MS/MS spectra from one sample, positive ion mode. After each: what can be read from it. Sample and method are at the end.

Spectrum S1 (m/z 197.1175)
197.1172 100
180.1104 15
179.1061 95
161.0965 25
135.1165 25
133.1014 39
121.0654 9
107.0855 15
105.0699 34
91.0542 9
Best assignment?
Composition C11H17O3+; not identified further. Class: Benzofurans. (p = 1.00). RT = 2.8 min.
Peak assignments: 197.1172 precursor; 179.1061 C11H15O2+ loss of H2O; 161.0965 C11H13O+ loss of 2 H2O; 135.1165 C10H15+ loss of CH2O3; 133.1014 C10H13+ loss of CH2O2 + H2O; 121.0654 C8H9O+ loss of C3H8O2; 107.0855 C8H11+ loss of C3H6O3; 105.0699 C8H9+ loss of C3H8O3; 91.0542 C7H7+ loss of C4H10O3

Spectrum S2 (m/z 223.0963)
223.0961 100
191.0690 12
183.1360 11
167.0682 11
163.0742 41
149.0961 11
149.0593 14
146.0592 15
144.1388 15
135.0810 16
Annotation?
Composition C12H15O4+; not identified further. (p = 0.98). RT = 2.8 min.
Peak assignments: 223.0961 precursor; 191.0690 C11H11O3+ loss of CH4O; 163.0742 C10H11O2+ loss of C2H4O2; 149.0961 C10H13O+ loss of C2H2O3; 149.0593 C9H9O2+ loss of C3H6O2; 135.0810 C9H11O+ loss of C3H4O3

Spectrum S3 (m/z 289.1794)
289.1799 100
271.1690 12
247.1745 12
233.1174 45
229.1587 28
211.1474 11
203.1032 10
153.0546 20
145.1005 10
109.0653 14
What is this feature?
Composition C18H25O3+; not identified further. (p = 0.98). RT = 2.9 min.
Peak assignments: 289.1799 precursor; 271.1690 C18H23O2+ loss of H2O; 233.1174 C14H17O3+ loss of C4H8; 229.1587 C16H21O+ loss of C2H4O2; 211.1474 C16H19+ loss of C2H6O3; 153.0546 C8H9O3+ loss of C10H16; 145.1005 C11H13+ loss of C7H12O3; 109.0653 C7H9O+ loss of C11H16O2

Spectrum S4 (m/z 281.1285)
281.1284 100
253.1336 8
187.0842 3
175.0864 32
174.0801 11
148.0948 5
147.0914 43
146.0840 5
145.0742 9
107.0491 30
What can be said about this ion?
Likely formula C17H16N2O2 ([M+H]+, ion C17H17N2O2+). (p = 0.91). RT = 3.0 min.
Peak assignments: 281.1284 precursor; 253.1336 C16H17N2O+ loss of CO; 175.0864 C10H11N2O+ loss of C7H6O; 147.0914 C9H11N2+ loss of C8H6O2; 146.0840 C9H10N2+•; 107.0491 C7H7O+ loss of C10H10N2O

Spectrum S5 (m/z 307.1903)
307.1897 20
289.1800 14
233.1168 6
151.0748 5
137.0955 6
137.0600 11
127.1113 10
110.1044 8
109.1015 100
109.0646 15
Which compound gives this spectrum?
Composition C18H27O4+; not identified further. (p = 0.99). RT = 3.0 min.
Peak assignments: 307.1897 precursor; 289.1800 C18H25O3+ loss of H2O; 233.1168 C14H17O3+ loss of C4H10O; 151.0748 C9H11O2+ loss of C9H16O2; 137.0955 C9H13O+ loss of C9H14O3; 137.0600 C8H9O2+ loss of C10H18O2; 127.1113 C8H15O+ loss of C10H12O3; 109.1015 C8H13+ loss of C10H14O4; 109.0646 C7H9O+ loss of C11H18O3

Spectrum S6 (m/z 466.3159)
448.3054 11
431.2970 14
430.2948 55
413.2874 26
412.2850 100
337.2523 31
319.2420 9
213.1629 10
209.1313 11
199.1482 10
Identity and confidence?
[M+H]+ of glycocholic acid (C26H43NO6); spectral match. CC(CCC(O)=NCC(=O)O)C1CCC2C3C(O)CC4CC(O)CCC4(C)C3CC(O)C12C. RT = 3.0 min.
Peak assignments: 448.3054 C26H42NO5+ loss of H2O; 430.2948 C26H40NO4+ loss of 2 H2O; 412.2850 C26H38NO3+ loss of 3 H2O; 337.2523 C24H33O+ loss of C2H11NO5; 319.2420 C24H31+ loss of C2H13NO6; 213.1629 C16H21+; 209.1313 C16H17+; 199.1482 C15H19+

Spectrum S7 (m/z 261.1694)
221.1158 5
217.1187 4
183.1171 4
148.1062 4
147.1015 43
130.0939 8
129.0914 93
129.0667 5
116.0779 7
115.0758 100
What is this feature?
Likely formula C13H24O5 ([M+H]+, ion C13H25O5+). (p = 0.97). RT = 3.1 min.
Peak assignments: 147.1015 C7H15O3+ loss of C6H10O2; 129.0914 C7H13O2+ loss of C6H12O3; 115.0758 C6H11O2+ loss of C7H14O3

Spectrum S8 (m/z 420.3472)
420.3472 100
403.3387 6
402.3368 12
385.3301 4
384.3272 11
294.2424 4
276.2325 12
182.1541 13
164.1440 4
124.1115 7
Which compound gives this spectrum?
Likely formula C26H45NO3 ([M+H]+, ion C26H46NO3+). (p = 0.79). RT = 3.3 min.
Peak assignments: 420.3472 precursor; 402.3368 C26H44NO2+ loss of H2O; 384.3272 C26H42NO+ loss of 2 H2O; 294.2424 C18H32NO2+ loss of C8H14O; 276.2325 C18H30NO+ loss of C8H16O2; 182.1541 C11H20NO+; 164.1440 C11H18N+; 124.1115 C8H14N+

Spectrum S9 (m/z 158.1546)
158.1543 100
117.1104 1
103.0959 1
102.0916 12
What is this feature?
Likely formula C9H19NO ([M+H]+, ion C9H20NO+). (p = 0.92). RT = 3.3 min.
Peak assignments: 158.1543 precursor; 102.0916 C5H12NO+ loss of C4H8

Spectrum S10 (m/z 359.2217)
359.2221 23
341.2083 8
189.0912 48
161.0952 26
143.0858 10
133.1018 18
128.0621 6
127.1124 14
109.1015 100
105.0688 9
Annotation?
Composition C22H31O4+; not identified further. (p = 1.00). RT = 3.4 min.
Peak assignments: 359.2221 precursor; 189.0912 C12H13O2+ loss of C10H18O2; 161.0952 C11H13O+ loss of C11H18O3; 143.0858 C11H11+; 133.1018 C10H13+; 127.1124 C8H15O+; 109.1015 C8H13+; 105.0688 C8H9+

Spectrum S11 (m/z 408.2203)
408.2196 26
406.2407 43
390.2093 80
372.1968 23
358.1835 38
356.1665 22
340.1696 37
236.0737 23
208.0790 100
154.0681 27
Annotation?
Composition C22H34NO4S+; not identified further. (p = 0.91). RT = 3.5 min.
Peak assignments: 408.2196 precursor; 390.2093 C22H32NO3S+ loss of H2O; 372.1968 C22H30NO2S+ loss of 2 H2O; 358.1835 C21H28NO2S+ loss of CH6O2; 356.1665 C21H26NO2S+ loss of CH8O2; 340.1696 C18H28O4S+•; 236.0737 C12H14NO2S+ loss of C10H20O2; 208.0790 C11H14NOS+; 154.0681 C8H12NS+

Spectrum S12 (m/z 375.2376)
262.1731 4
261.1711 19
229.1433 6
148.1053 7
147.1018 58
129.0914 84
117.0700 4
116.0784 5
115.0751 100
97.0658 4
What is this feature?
Likely formula C19H34O7 ([M+H]+, ion C19H35O7+). (p = 0.95). RT = 3.6 min.
Peak assignments: 261.1711 C13H25O5+ loss of C6H10O2; 229.1433 C12H21O4+ loss of C7H14O3; 147.1018 C7H15O3+; 129.0914 C7H13O2+; 117.0700 C9H9+; 115.0751 C6H11O2+; 97.0658 C6H9O+

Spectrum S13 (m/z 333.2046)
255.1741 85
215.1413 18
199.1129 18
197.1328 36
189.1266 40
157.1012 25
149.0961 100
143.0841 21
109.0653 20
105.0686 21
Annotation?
Composition C20H29O4+; not identified further. (p = 1.00). RT = 3.7 min.
Peak assignments: 255.1741 C18H23O+ loss of C2H6O3; 199.1129 C14H15O+ loss of C6H14O3; 197.1328 C15H17+ loss of C5H12O4; 189.1266 C13H17O+ loss of C7H12O3; 157.1012 C12H13+ loss of C8H16O4; 149.0961 C10H13O+ loss of C10H16O3; 109.0653 C7H9O+

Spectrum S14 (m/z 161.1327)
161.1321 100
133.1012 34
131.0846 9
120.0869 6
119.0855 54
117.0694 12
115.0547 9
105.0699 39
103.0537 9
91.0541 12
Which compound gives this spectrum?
Composition C12H17+; not identified further. (p = 1.00). RT = 3.9 min.
Peak assignments: 161.1321 precursor; 133.1012 C10H13+ loss of C2H4; 131.0846 C10H11+ loss of C2H6; 119.0855 C9H11+ loss of C3H6; 117.0694 C9H9+ loss of C3H8; 105.0699 C8H9+ loss of C4H8; 103.0537 C8H7+ loss of C4H10; 91.0541 C7H7+ loss of C5H10

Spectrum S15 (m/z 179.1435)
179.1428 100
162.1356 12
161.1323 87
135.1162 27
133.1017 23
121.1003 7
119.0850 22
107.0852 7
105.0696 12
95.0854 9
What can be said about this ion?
Composition C12H19O+; not identified further. (p = 1.00). RT = 3.9 min.
Peak assignments: 179.1428 precursor; 161.1323 C12H17+ loss of H2O; 135.1162 C10H15+ loss of C2H4O; 133.1017 C10H13+ loss of C2H6O; 121.1003 C9H13+ loss of C3H6O; 119.0850 C9H11+ loss of C3H8O; 107.0852 C8H11+ loss of C4H8O; 105.0696 C8H9+ loss of C4H10O; 95.0854 C7H11+ loss of C5H8O

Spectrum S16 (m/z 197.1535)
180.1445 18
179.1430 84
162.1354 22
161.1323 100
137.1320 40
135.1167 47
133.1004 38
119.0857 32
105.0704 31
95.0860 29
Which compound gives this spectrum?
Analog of gamma-Decalactone (CCCCCCC1CCC(=O)O1); mass difference +26.0157, +C2H2. (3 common, 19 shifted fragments) That gives C12H20O2 ([M+H]+). Suggests C2H2 more (two carbons and a double bond). Treat the relationship as a lead only. RT = 3.9 min.
Peak assignments: 179.1430 C12H19O+ loss of H2O; 161.1323 C12H17+ loss of 2 H2O; 137.1320 C10H17+ loss of C2H4O2; 135.1167 C10H15+ loss of C2H6O2; 133.1004 C10H13+ loss of C2H8O2; 119.0857 C9H11+ loss of C3H10O2; 105.0704 C8H9+ loss of C4H12O2; 95.0860 C7H11+ loss of C5H10O2

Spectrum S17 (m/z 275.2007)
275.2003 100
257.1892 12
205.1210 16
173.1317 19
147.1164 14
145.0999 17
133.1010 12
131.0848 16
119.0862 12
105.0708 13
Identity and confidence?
Composition C18H27O2+; not identified further. (p = 1.00). RT = 4.0 min.
Peak assignments: 275.2003 precursor; 257.1892 C18H25O+ loss of H2O; 205.1210 C13H17O2+ loss of C5H10; 173.1317 C13H17+ loss of C5H10O2; 147.1164 C11H15+ loss of C7H12O2; 133.1010 C10H13+ loss of C8H14O2; 131.0848 C10H11+ loss of C8H16O2; 119.0862 C9H11+ loss of C9H16O2; 105.0708 C8H9+ loss of C10H18O2

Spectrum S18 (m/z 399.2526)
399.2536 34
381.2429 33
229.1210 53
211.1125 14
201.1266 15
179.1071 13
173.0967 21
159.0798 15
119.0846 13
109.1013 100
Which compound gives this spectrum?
Composition C25H35O4+; not identified further. Class: Prenol lipids. (p = 0.99). RT = 4.2 min.
Peak assignments: 399.2536 precursor; 381.2429 C25H33O3+ loss of H2O; 229.1210 C15H17O2+ loss of C10H18O2; 211.1125 C15H15O+ loss of C10H20O3; 201.1266 C14H17O+ loss of C11H18O3; 179.1071 C11H15O2+; 173.0967 C12H13O+; 159.0798 C11H11O+; 119.0846 C9H11+; 109.1013 C8H13+

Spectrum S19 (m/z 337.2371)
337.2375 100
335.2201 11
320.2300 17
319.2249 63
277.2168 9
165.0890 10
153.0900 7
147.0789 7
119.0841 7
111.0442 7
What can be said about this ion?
Composition C20H33O4+; not identified further. (p = 0.96). RT = 4.5 min.
Peak assignments: 337.2375 precursor; 319.2249 C20H31O3+ loss of H2O; 277.2168 C18H29O2+ loss of C2H4O2; 153.0900 C9H13O2+ loss of C11H20O2; 111.0442 C6H7O2+

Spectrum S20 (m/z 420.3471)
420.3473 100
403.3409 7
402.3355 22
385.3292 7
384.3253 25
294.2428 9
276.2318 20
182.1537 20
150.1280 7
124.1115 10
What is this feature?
Likely formula C26H45NO3 ([M+H]+, ion C26H46NO3+). (p = 0.81). RT = 4.5 min.
Peak assignments: 420.3473 precursor; 402.3355 C26H44NO2+ loss of H2O; 384.3253 C26H42NO+ loss of 2 H2O; 294.2428 C18H32NO2+ loss of C8H14O; 276.2318 C18H30NO+ loss of C8H16O2; 182.1537 C11H20NO+; 150.1280 C10H16N+; 124.1115 C8H14N+

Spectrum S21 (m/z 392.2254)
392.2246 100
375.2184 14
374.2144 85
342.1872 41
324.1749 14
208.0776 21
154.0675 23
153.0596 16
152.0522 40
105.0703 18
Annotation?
Composition C22H34NO3S+; not identified further. (p = 0.93). RT = 4.6 min.
Peak assignments: 392.2246 precursor; 374.2144 C22H32NO2S+ loss of H2O; 342.1872 C21H28NOS+ loss of CH6O2; 324.1749 C18H28O3S+•; 208.0776 C11H14NOS+ loss of C11H20O2; 154.0675 C8H12NS+; 153.0596 C8H11NS+•; 152.0522 C8H10NS+; 105.0703 C8H9+

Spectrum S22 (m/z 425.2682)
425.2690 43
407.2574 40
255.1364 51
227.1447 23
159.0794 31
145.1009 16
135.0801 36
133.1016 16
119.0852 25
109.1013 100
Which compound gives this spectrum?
Precursor ion composition C27H37O4+; no structure assigned. RT = 4.8 min.
Peak assignments: 425.2690 precursor; 407.2574 C27H35O3+ loss of H2O; 255.1364 C17H19O2+ loss of C10H18O2; 159.0794 C11H11O+; 145.1009 C11H13+; 135.0801 C9H11O+; 133.1016 C10H13+; 119.0852 C9H11+; 109.1013 C8H13+

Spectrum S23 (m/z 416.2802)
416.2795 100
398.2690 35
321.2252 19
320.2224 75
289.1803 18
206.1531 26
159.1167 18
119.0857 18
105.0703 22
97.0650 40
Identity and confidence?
Likely formula C25H37NO4 ([M+H]+, ion C25H38NO4+). (p = 0.79). RT = 4.8 min.
Chance of each structure: CC(C=CC1CC(C)=CC(=O)O1)=CCC1OC(C)C(NC(=O)C=CC(C)C)CC1C as [M+H]+ 0.32; CC(C=CC1OC(C)CC2(CO2)C1O)=CCC1CCC(NC(=O)C=CC(C)C)C(C)O1 as [M+H-H2O]+ 0.06; CC(C=CC1CC2(CCO1)OC2C)=CCC1OC(C)C(NC(=O)C=CC(C)O)CC1C as [M+H-H2O]+ 0.03; other 0.59
Peak assignments: 416.2795 precursor; 398.2690 C25H36NO3+ loss of H2O; 320.2224 C19H30NO3+ loss of C6H8O; 289.1803 C18H25O3+ loss of C7H13NO; 206.1531 C13H20NO+; 159.1167 C12H15+; 119.0857 C9H11+; 105.0703 C8H9+; 97.0650 C6H9O+

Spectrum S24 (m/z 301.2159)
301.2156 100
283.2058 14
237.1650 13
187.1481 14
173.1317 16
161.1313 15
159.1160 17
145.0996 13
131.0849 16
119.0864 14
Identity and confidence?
Composition C20H29O2+; not identified further. (p = 1.00). RT = 5.0 min.
Peak assignments: 301.2156 precursor; 283.2058 C20H27O+ loss of H2O; 237.1650 C18H21+ loss of C2H8O2; 187.1481 C14H19+ loss of C6H10O2; 173.1317 C13H17+ loss of C7H12O2; 159.1160 C12H15+ loss of C8H14O2; 131.0849 C10H11+ loss of C10H18O2; 119.0864 C9H11+ loss of C11H18O2

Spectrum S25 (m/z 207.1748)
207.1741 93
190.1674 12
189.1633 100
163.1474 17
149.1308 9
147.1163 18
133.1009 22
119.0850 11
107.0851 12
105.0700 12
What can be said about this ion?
Composition C14H23O+; not identified further. (p = 1.00). RT = 5.4 min.
Peak assignments: 207.1741 precursor; 189.1633 C14H21+ loss of H2O; 163.1474 C12H19+ loss of C2H4O; 147.1163 C11H15+ loss of C3H8O; 133.1009 C10H13+ loss of C4H10O; 119.0850 C9H11+ loss of C5H12O; 107.0851 C8H11+ loss of C6H12O; 105.0700 C8H9+ loss of C6H14O

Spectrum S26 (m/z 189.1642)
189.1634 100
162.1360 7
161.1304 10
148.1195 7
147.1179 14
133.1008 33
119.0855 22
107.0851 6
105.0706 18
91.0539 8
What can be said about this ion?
Composition C14H21+; not identified further. May be an in-source fragment. (p = 1.00). RT = 5.4 min.
Peak assignments: 189.1634 precursor; 133.1008 C10H13+ loss of C4H8; 119.0855 C9H11+ loss of C5H10; 107.0851 C8H11+ loss of C6H10; 105.0706 C8H9+ loss of C6H12; 91.0539 C7H7+ loss of C7H14

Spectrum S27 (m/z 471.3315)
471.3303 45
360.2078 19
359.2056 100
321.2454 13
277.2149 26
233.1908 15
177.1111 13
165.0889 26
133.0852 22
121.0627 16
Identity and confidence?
Composition C26H47O7+; not identified further. Another ion of the same compound would help confirm this. (p = 0.94). RT = 5.5 min.
Peak assignments: 471.3303 precursor; 359.2056 C18H31O7+ loss of C8H16; 277.2149 C18H29O2+ loss of C8H18O5; 233.1908 C16H25O+

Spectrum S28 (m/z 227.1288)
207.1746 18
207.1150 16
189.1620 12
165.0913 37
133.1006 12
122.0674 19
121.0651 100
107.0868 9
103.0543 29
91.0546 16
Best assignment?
Likely formula C12H18O4 ([M+H]+, ion C12H19O4+). (p = 0.93). RT = 5.5 min.
Chance of each structure for C12H18O4 [M+H]+: 2-[2-(2-phenoxyethoxy)ethoxy]ethanol, OCCOCCOCCOc1ccccc1 0.51; other 0.49
Peak assignments: 165.0913 C10H13O2+ loss of C2H6O2; 133.1006 C10H13+ loss of C2H6O4; 121.0651 C8H9O+ loss of C4H10O3; 103.0543 C8H7+ loss of C4H12O4; 91.0546 C7H7+ loss of C5H12O4

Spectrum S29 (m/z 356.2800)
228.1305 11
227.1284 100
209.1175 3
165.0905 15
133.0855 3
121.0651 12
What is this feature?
Composition C20H38NO4+; not identified further. (p = 1.00). RT = 5.6 min.
Peak assignments: 227.1284 C12H19O4+ loss of C8H19N; 165.0905 C10H13O2+ loss of C10H25NO2; 121.0651 C8H9O+

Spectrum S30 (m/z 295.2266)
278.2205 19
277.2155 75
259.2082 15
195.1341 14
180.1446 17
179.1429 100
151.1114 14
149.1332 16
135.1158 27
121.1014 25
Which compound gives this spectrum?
Level 3: C18H30O3 | [M+H]+ | FA 18:3;O or isomer. (fatty acid). RT = 5.7 min.
Peak assignments: 277.2155 C18H29O2+ loss of H2O; 179.1429 C12H19O+ loss of C6H12O2; 151.1114 C10H15O+ loss of C8H16O2; 149.1332 C11H17+ loss of C7H14O3; 135.1158 C10H15+ loss of C8H16O3; 121.1014 C9H13+ loss of C9H18O3

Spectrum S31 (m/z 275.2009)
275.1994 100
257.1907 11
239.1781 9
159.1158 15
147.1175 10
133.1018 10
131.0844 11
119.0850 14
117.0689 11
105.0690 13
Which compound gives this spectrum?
Composition C18H27O2+; not identified further. (p = 1.00). RT = 6.0 min.
Chance of each structure for C18H28O3 [M+H-H2O]+: FA 18:4+1O, CCC=CCC1C(=O)C=CC1CCCCCCCC(=O)O 0.05; other 0.95
Peak assignments: 275.1994 precursor; 257.1907 C18H25O+ loss of H2O; 239.1781 C18H23+ loss of 2 H2O; 159.1158 C12H15+ loss of C6H12O2; 147.1175 C11H15+ loss of C7H12O2; 133.1018 C10H13+ loss of C8H14O2; 131.0844 C10H11+ loss of C8H16O2; 119.0850 C9H11+ loss of C9H16O2; 117.0689 C9H9+ loss of C9H18O2; 105.0690 C8H9+ loss of C10H18O2

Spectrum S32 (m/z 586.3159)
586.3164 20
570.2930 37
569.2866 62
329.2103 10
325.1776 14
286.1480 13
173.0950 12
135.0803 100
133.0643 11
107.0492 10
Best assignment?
Likely formula C36H40O6 ([M+NH4]+, ion C36H44NO6+). (p = 0.94). RT = 6.0 min.
Chance of each structure for C36H40O6 [M+NH4]+: CC(C)(c1ccc(O)cc1)c1ccc(OCC(O)COc2ccc(C(C)(C)c3ccc(OCC4CO4)cc3)cc2)cc1 0.34; CC1(C)c2ccc(cc2)OCC(O)COc2ccc(cc2)C(C)(C)c2ccc(cc2)OCC(O)COc2ccc1cc2 0.24; other 0.42
Peak assignments: 586.3164 precursor; 569.2866 C36H41O6+ loss of NH3; 329.2103 C21H29O3+; 325.1776 C21H25O3+; 173.0950 C12H13O+; 135.0803 C9H11O+; 133.0643 C9H9O+; 107.0492 C7H7O+

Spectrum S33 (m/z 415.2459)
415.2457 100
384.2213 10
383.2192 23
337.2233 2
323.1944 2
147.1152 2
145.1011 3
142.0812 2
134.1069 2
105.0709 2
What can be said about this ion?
Likely formula C23H36O5 ([M+Na]+, ion C23H36NaO5+). (p = 0.92). RT = 6.2 min.
Peak assignments: 415.2457 precursor; 383.2192 C22H32NaO4+ loss of CH4O; 145.1011 C11H13+; 105.0709 C8H9+

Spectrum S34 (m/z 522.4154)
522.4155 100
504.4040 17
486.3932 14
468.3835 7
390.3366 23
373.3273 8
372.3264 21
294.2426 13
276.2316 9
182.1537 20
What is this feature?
Likely formula C31H55NO5 ([M+H]+, ion C31H56NO5+). (p = 0.91). RT = 6.3 min.
Peak assignments: 522.4155 precursor; 504.4040 C31H54NO4+ loss of H2O; 486.3932 C31H52NO3+ loss of 2 H2O; 468.3835 C31H50NO2+ loss of 3 H2O; 390.3366 C25H44NO2+ loss of C6H12O3; 372.3264 C25H42NO+ loss of C6H14O4; 294.2426 C18H32NO2+; 276.2316 C18H30NO+; 182.1537 C11H20NO+

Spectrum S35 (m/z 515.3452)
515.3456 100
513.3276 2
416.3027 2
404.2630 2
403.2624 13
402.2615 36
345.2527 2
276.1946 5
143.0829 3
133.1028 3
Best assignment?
Composition C28H48N2NaO5+; not identified further. Class: Carboxylic acids and derivatives. Another ion of the same compound would help confirm this. (p = 0.95). RT = 6.3 min

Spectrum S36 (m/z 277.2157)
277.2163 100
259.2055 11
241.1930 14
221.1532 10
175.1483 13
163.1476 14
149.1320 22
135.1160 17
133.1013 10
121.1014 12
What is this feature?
Composition C18H29O2+; not identified further. (p = 1.00). RT = 6.9 min.
Peak assignments: 277.2163 precursor; 259.2055 C18H27O+ loss of H2O; 221.1532 C14H21O2+ loss of C4H8; 175.1483 C13H19+ loss of C5H10O2; 163.1476 C12H19+ loss of C6H10O2; 149.1320 C11H17+ loss of C7H12O2; 135.1160 C10H15+ loss of C8H14O2; 133.1013 C10H13+ loss of C8H16O2; 121.1014 C9H13+ loss of C9H16O2

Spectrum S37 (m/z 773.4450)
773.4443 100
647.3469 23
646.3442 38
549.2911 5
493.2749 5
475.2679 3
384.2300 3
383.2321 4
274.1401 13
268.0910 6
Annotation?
Likely formula C42H62N4O8 ([M+Na]+, ion C42H62N4NaO8+). (p = 0.91). RT = 6.9 min.
Chance of each structure for C42H62N4O8 [M+Na]+: C#CCCCC1OC(=O)C(C(C)CC)N(C)C(=O)C2CCCN2C(=O)C(Cc2ccccc2)OC(=O)C(C(C)CC)N(C)C(=O)C(C(C)C)NC(=O)C1C (in silico) 0.22; other 0.78

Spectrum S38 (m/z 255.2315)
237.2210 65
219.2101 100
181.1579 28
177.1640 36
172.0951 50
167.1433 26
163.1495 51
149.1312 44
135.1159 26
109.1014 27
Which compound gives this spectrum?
Composition C16H31O2+; not identified further. (p = 1.00). RT = 7.8 min.
Peak assignments: 237.2210 C16H29O+ loss of H2O; 219.2101 C16H27+ loss of 2 H2O; 181.1579 C12H21O+ loss of C4H10O; 177.1640 C13H21+ loss of C3H10O2; 167.1433 C11H19O+ loss of C5H12O; 135.1159 C10H15+ loss of C6H16O2; 109.1014 C8H13+ loss of C8H18O2

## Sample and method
Species: Cyanobacteria
Acquired on: maXis
Study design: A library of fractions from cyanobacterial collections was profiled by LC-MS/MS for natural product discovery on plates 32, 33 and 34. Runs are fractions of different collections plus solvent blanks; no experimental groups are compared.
Title: Cyanobacteria Plate 32 33 34
Repository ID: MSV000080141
